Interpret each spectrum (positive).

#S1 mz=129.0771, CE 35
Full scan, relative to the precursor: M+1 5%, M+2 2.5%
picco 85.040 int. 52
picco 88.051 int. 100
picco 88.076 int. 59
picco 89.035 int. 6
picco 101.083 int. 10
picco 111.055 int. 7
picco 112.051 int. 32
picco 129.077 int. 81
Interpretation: The ion is C4H9N4O+. Likely class: Carboxylic acids and derivatives. RT = 2.6 min.
Assigned peaks: 85.040 = C3H5N2O+ (CH4N2 lost); 112.051 = C4H6N3O+ (NH3 lost); 129.077 = C4H9N4O+ precursor

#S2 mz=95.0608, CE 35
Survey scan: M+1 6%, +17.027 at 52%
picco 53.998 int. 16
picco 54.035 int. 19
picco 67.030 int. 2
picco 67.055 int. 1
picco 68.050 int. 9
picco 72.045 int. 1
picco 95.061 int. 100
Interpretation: The ion is C5H7N2+. RT = 2.6 min.
Assigned peaks: 54.035 = C3H4N+ (C2H3N lost); 67.030 = C3H3N2+ (C2H4 lost); 68.050 = C4H6N+ (HCN lost); 95.061 = C5H7N2+ precursor

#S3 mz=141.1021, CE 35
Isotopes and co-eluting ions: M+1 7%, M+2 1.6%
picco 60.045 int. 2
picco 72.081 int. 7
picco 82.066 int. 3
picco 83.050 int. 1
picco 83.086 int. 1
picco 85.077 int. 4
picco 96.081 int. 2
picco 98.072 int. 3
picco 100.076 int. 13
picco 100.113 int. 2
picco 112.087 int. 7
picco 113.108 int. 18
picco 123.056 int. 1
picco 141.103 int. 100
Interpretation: The ion is C7H13N2O+. RT = 2.7 min.
Assigned peaks: 60.045 = C2H6NO+ (C5H7N lost); 72.081 = C4H10N+ (C3H3NO lost); 82.066 = C5H8N+ (C2H5NO lost); 83.050 = C5H7O+ (C2H6N2 lost); 83.086 = C6H11+ (CH2N2O lost); 85.077 = C4H9N2+ (C3H4O lost); 96.081 = C6H10N+ (CH3NO lost); 100.076 = C5H10NO+ (C2H3N lost); 113.108 = C6H13N2+ (CO lost); 141.103 = C7H13N2O+ precursor

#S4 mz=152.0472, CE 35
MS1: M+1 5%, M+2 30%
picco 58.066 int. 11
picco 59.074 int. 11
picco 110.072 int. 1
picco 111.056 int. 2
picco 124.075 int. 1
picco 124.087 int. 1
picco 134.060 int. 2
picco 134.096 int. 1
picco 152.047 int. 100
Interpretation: The ion is C6H11KNO+. Another ion of the same compound would help confirm this. RT = 2.7 min.
Assigned peaks: 58.066 = C3H8N+ (C3H3KO lost); 152.047 = C6H11KNO+ precursor

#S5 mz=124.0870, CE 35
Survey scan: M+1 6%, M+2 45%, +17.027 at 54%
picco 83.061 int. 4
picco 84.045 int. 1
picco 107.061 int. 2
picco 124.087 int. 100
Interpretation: The ion is C6H10N3+. Likely class: Diazines. RT = 2.7 min.
Assigned peaks: 83.061 = C4H7N2+ (C2H3N lost); 107.061 = C6H7N2+ (NH3 lost); 124.087 = C6H10N3+ precursor

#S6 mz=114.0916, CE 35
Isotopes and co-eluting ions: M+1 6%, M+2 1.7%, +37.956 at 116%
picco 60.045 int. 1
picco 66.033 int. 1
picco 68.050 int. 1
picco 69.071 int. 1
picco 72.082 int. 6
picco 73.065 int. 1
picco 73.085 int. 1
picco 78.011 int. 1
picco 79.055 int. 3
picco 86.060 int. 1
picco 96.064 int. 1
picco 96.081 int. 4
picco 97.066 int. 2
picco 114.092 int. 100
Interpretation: The ion is C6H12NO+. RT = 2.8 min.
Assigned peaks: 60.045 = C2H6NO+ (C4H6 lost); 66.033 = C4H4N+ (C2H8O lost); 68.050 = C4H6N+ (C2H6O lost); 69.071 = C5H9+ (CH3NO lost); 72.082 = C4H10N+ (C2H2O lost); 73.065 = C4H9O+ (C2H3N lost); 79.055 = C6H7+ (H2O + NH3 lost); 86.060 = C4H8NO+ (C2H4 lost); 96.081 = C6H10N+ (H2O lost); 97.066 = C6H9O+ (NH3 lost); 114.092 = C6H12NO+ precursor

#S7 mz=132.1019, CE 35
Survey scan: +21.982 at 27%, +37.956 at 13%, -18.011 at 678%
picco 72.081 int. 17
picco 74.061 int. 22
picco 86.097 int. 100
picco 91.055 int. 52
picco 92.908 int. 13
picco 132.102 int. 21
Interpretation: The ion is C6H14NO2+. Likely class: Carboxylic acids and derivatives. RT = 2.8 min.
Assigned peaks: 72.081 = C4H10N+ (C2H4O2 lost); 74.061 = C3H8NO+ (C3H6O lost); 86.097 = C5H12N+ (CH2O2 lost); 132.102 = C6H14NO2+ precursor
Candidates for C6H13NO2 [M+H]+, with the chance of each: 26% Leucine, CC(C)CC(N)C(=O)O; 4% Isoleucine, CCC(C)C(N)C(=O)O; 70% none of these

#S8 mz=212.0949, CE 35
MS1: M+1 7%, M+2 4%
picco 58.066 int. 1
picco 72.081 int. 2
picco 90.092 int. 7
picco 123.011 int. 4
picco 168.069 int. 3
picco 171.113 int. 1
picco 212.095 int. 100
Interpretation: The ion is C7H18NO4S+. Likely class: Organic sulfonic acids and derivatives. RT = 2.9 min.
Assigned peaks: 58.066 = C3H8N+; 72.081 = C4H10N+; 90.092 = C4H12NO+; 123.011 = C3H7O3S+ (C4H11NO lost); 168.069 = C5H14NO3S+ (C2H4O lost); 212.095 = C7H18NO4S+ precursor
Candidates for C7H17NO4S [M+H]+, with the chance of each: 30% C[N+](C)(CCO)CCCS(=O)(=O)[O-]; 70% none of these

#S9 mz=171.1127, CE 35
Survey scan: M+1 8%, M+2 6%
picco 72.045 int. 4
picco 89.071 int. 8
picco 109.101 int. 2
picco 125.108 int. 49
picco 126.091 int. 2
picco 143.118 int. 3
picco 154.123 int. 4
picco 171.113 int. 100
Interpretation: The ion is C8H15N2O2+. RT = 3.0 min.
Assigned peaks: 72.045 = C3H6NO+ (C5H9NO lost); 89.071 = C3H9N2O+ (C5H6O lost); 125.108 = C7H13N2+ (CH2O2 lost); 126.091 = C7H12NO+ (CH3NO lost); 143.118 = C7H15N2O+ (CO lost); 171.113 = C8H15N2O2+ precursor
Candidates for C8H14N2O2 [M+H]+, with the chance of each: 8% 2-methyl-5-propan-2-yl-2,5-dihydropyrazine-3,6-diol, CC1N=C(O)C(C(C)C)N=C1O; 5% 1,5-diazecane-2,6-dione, O=C1CCCCNC(=O)CCN1; 87% none of these

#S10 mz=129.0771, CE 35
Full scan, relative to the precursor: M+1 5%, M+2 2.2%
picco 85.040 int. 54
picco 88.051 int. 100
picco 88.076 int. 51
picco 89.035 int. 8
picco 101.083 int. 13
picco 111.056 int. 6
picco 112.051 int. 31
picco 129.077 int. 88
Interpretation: The ion is C4H9N4O+. Likely class: Carboxylic acids and derivatives. RT = 3.0 min.
Assigned peaks: 85.040 = C3H5N2O+ (CH4N2 lost); 112.051 = C4H6N3O+ (NH3 lost); 129.077 = C4H9N4O+ precursor

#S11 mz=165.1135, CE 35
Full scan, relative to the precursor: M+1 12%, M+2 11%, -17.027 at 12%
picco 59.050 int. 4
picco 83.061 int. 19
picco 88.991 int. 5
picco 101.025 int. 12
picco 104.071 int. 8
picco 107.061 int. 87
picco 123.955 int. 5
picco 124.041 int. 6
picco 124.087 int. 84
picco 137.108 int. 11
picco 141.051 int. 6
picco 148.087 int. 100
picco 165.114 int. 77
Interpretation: The ion is C8H13N4+. RT = 3.0 min.
Assigned peaks: 83.061 = C4H7N2+ (C4H6N2 lost); 107.061 = C6H7N2+ (C2H6N2 lost); 124.087 = C6H10N3+ (C2H3N lost); 148.087 = C8H10N3+ (NH3 lost); 165.114 = C8H13N4+ precursor

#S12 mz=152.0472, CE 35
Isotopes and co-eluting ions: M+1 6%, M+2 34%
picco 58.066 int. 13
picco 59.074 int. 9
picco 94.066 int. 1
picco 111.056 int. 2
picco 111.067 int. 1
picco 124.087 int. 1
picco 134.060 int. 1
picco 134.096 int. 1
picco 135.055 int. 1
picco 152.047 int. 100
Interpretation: The ion is C6H11KNO+. Another ion of the same compound would help confirm this. RT = 3.0 min.
Assigned peaks: 58.066 = C3H8N+ (C3H3KO lost); 94.066 = C6H8N+ (H3KO lost); 152.047 = C6H11KNO+ precursor

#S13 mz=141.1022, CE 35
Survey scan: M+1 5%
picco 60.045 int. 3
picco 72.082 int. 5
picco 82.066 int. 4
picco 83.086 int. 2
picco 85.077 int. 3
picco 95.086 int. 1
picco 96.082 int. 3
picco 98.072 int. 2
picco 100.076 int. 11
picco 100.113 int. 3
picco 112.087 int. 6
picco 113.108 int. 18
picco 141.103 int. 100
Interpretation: The ion is C7H13N2O+. RT = 3.0 min.
Assigned peaks: 60.045 = C2H6NO+ (C5H7N lost); 72.082 = C4H10N+ (C3H3NO lost); 82.066 = C5H8N+ (C2H5NO lost); 83.086 = C6H11+ (CH2N2O lost); 85.077 = C4H9N2+ (C3H4O lost); 96.082 = C6H10N+ (CH3NO lost); 100.076 = C5H10NO+ (C2H3N lost); 113.108 = C6H13N2+ (CO lost); 141.103 = C7H13N2O+ precursor

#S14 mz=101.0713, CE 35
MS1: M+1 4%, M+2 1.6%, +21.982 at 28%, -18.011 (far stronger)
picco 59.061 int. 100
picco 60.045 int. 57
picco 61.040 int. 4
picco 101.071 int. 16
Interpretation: The ion is C4H9N2O+. Likely class: Carboxylic acids and derivatives. RT = 3.1 min.
Assigned peaks: 59.061 = C2H7N2+ (C2H2O lost); 60.045 = C2H6NO+ (C2H3N lost); 101.071 = C4H9N2O+ precursor

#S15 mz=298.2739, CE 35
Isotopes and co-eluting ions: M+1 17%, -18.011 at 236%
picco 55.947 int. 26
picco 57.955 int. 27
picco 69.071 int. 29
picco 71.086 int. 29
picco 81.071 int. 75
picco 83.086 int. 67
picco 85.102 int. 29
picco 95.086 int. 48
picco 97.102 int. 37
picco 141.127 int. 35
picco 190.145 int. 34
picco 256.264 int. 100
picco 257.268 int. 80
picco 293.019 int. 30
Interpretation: The ion is C18H36NO2+. RT = 3.2 min.
Assigned peaks: 69.071 = C5H9+; 71.086 = C5H11+; 81.071 = C6H9+; 83.086 = C6H11+; 85.102 = C6H13+; 95.086 = C7H11+; 97.102 = C7H13+; 141.127 = C9H17O+; 256.264 = C16H34NO+ (C2H2O lost)

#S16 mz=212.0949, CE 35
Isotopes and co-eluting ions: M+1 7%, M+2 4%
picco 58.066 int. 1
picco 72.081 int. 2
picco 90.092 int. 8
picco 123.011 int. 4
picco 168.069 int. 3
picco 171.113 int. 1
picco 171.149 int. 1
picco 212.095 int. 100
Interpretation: The ion is C7H18NO4S+. Likely class: Organic sulfonic acids and derivatives. RT = 3.3 min.
Assigned peaks: 58.066 = C3H8N+; 72.081 = C4H10N+; 90.092 = C4H12NO+; 123.011 = C3H7O3S+ (C4H11NO lost); 168.069 = C5H14NO3S+ (C2H4O lost); 212.095 = C7H18NO4S+ precursor
Candidates for C7H17NO4S [M+H]+, with the chance of each: 30% C[N+](C)(CCO)CCCS(=O)(=O)[O-]; 70% none of these

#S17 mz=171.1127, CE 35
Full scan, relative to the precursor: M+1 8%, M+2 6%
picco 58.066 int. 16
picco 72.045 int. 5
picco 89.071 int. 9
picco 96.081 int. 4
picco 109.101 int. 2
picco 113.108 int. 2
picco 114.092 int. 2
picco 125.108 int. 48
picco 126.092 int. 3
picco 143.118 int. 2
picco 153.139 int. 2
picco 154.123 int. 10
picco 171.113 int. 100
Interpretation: The ion is C8H15N2O2+. RT = 3.3 min.
Assigned peaks: 58.066 = C3H8N+; 72.045 = C3H6NO+ (C5H9NO lost); 89.071 = C3H9N2O+ (C5H6O lost); 96.081 = C6H10N+ (C2H5NO2 lost); 113.108 = C6H13N2+ (C2H2O2 lost); 114.092 = C6H12NO+ (C2H3NO lost); 125.108 = C7H13N2+ (CH2O2 lost); 126.092 = C7H12NO+ (CH3NO lost); 143.118 = C7H15N2O+ (CO lost); 171.113 = C8H15N2O2+ precursor

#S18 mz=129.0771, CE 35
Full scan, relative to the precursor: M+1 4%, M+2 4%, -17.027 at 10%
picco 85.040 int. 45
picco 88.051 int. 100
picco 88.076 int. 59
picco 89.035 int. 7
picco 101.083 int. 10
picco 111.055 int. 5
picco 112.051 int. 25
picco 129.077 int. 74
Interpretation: The ion is C4H9N4O+. Likely class: Carboxylic acids and derivatives. RT = 3.3 min.
Assigned peaks: 85.040 = C3H5N2O+ (CH4N2 lost); 112.051 = C4H6N3O+ (NH3 lost); 129.077 = C4H9N4O+ precursor

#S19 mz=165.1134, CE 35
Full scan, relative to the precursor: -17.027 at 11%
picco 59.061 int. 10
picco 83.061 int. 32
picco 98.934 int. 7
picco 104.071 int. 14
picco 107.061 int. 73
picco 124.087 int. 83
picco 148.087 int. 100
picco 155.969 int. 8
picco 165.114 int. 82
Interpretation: The ion is C8H13N4+. RT = 3.3 min.
Assigned peaks: 59.061 = C2H7N2+; 83.061 = C4H7N2+ (C4H6N2 lost); 107.061 = C6H7N2+ (C2H6N2 lost); 124.087 = C6H10N3+ (C2H3N lost); 148.087 = C8H10N3+ (NH3 lost); 165.114 = C8H13N4+ precursor

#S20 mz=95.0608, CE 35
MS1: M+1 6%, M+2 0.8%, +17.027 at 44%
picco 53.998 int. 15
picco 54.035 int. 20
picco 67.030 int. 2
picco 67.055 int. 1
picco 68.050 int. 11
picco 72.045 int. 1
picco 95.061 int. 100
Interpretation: The ion is C5H7N2+. RT = 3.4 min.
Assigned peaks: 54.035 = C3H4N+ (C2H3N lost); 67.030 = C3H3N2+ (C2H4 lost); 68.050 = C4H6N+ (HCN lost); 95.061 = C5H7N2+ precursor

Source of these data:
Sample metadata: a blank or control run
